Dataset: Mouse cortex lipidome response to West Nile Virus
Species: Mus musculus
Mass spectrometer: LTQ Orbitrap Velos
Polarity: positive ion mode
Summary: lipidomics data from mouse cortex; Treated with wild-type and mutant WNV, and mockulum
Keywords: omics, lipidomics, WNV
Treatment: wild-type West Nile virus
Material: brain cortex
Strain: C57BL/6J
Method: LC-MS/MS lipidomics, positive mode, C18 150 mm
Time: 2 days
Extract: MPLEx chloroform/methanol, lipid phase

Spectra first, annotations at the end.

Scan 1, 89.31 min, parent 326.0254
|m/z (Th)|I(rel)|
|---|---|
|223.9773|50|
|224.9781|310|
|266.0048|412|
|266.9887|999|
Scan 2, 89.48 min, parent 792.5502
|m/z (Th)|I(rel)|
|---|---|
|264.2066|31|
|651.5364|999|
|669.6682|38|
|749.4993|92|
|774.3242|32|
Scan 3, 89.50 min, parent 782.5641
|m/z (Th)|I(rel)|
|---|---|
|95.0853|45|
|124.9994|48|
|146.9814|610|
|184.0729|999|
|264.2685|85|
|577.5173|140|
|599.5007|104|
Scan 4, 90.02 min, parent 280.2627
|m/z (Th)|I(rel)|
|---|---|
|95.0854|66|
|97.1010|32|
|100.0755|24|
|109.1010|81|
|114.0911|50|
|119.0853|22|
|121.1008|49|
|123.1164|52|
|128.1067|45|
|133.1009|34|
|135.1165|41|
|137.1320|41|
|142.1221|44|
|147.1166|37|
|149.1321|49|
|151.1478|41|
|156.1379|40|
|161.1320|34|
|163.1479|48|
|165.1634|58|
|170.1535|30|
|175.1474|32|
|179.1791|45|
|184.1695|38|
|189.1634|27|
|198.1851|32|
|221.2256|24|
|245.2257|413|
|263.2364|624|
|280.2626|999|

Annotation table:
1 (326.0254): Unknown.
2 (792.5502): phosphatidylethanolamine; PE 40:6; C45H78NO8P; [M+H]+.
Fragment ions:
- 651.5364 C43H71O4+ loss of C2H8NO4P
3 (782.5641): Composition C42H82NNaO8P+; not identified further. Likely class: Glycerophospholipids.
Fragment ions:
- 95.0853 C7H11+
- 146.9814 C2H5NaO4P+
- 264.2685 C18H34N+
4 (280.2627): Composition C18H34NO+; not identified further. Likely class: Fatty Acyls.
Fragment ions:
- 95.0854 C7H11+ loss of C11H23NO
- 97.1010 C7H13+ loss of C11H21NO
- 109.1010 C8H13+ loss of C10H21NO
- 114.0911 C6H12NO+ loss of C12H22
- 121.1008 C9H13+ loss of C9H21NO
- 123.1164 C9H15+ loss of C9H19NO
- 128.1067 C7H14NO+ loss of C11H20
- 133.1009 C10H13+ loss of C8H21NO
- 135.1165 C10H15+ loss of C8H19NO
- 137.1320 C10H17+ loss of C8H17NO
- 142.1221 C8H16NO+ loss of C10H18
- 147.1166 C11H15+ loss of C7H19NO
- 149.1321 C11H17+ loss of C7H17NO
- 151.1478 C11H19+ loss of C7H15NO
- 156.1379 C9H18NO+ loss of C9H16
- 163.1479 C12H19+ loss of C6H15NO
- 165.1634 C12H21+ loss of C6H13NO
- 170.1535 C10H20NO+ loss of C8H14
- 179.1791 C13H23+ loss of C5H11NO
- 184.1695 C11H22NO+ loss of C7H12
- 198.1851 C12H24NO+ loss of C6H10
- 245.2257 C18H29+ loss of H2O + NH3
- 263.2364 C18H31O+ loss of NH3
- 280.2626 C18H34NO+ precursor
